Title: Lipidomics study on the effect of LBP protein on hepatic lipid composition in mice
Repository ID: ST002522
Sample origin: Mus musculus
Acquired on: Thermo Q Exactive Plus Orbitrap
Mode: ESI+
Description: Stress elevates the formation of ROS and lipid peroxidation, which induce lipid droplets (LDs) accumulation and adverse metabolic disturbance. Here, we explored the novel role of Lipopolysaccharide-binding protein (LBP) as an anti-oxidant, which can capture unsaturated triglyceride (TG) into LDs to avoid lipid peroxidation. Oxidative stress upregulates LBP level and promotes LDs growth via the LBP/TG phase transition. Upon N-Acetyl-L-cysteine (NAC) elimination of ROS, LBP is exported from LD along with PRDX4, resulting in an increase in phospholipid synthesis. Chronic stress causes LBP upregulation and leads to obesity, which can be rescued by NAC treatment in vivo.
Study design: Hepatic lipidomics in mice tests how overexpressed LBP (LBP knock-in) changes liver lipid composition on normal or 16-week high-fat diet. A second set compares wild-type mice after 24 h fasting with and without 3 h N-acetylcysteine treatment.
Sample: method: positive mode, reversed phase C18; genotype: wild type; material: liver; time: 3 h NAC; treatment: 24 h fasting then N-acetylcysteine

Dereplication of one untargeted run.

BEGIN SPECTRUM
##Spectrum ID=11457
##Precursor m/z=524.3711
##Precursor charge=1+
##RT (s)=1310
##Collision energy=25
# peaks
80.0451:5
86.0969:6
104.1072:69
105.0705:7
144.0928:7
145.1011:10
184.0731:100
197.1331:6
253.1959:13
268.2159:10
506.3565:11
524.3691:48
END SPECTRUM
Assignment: Level 3: LPC 18:0 | C26H54NO7P | [M+H]+.
Peak formulas, by exact mass: m/z 524.3691 C26H55NO7P+ (precursor); m/z 253.1959 C19H25+; m/z 197.1331 C15H17+; m/z 184.0731 C5H15NO4P+; m/z 145.1011 C11H13+; m/z 105.0705 C8H9+; m/z 104.1072 C5H14NO+; m/z 86.0969 C5H12N+

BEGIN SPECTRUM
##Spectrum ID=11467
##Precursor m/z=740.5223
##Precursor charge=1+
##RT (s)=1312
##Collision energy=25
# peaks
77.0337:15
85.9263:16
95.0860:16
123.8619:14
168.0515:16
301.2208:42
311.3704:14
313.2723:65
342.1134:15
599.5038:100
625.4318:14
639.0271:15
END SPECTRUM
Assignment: PE 36:4, C41H74NO8P, [M+H]+; phosphatidylethanolamine by its class-specific fragments.
Peak formulas, by exact mass: m/z 599.5038 C39H67O4+ (C2H8NO4P lost); m/z 95.0860 C7H11+

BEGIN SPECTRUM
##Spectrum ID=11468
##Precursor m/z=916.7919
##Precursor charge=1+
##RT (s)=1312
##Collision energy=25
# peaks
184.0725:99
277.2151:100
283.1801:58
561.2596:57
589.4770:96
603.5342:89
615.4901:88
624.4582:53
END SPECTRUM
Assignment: Unassigned.

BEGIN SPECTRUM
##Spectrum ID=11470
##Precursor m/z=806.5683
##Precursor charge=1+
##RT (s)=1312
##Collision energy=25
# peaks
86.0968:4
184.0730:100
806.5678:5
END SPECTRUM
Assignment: Lipid PC 38:6 (C46H80NO8P, [M+H]+); chains and positions are not fixed. Confidence 0.96.
Peak formulas, by exact mass: m/z 806.5678 C46H81NO8P+ (precursor); m/z 184.0730 C5H15NO4P+; m/z 86.0968 C5H12N+

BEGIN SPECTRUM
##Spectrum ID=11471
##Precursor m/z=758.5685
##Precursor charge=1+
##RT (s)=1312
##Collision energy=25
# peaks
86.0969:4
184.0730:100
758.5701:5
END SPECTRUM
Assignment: Lipid PC 34:2 (C42H80NO8P, [M+H]+); chains and positions are not fixed. Confidence 0.99.
Peak formulas, by exact mass: m/z 758.5701 C42H81NO8P+ (precursor); m/z 184.0730 C5H15NO4P+
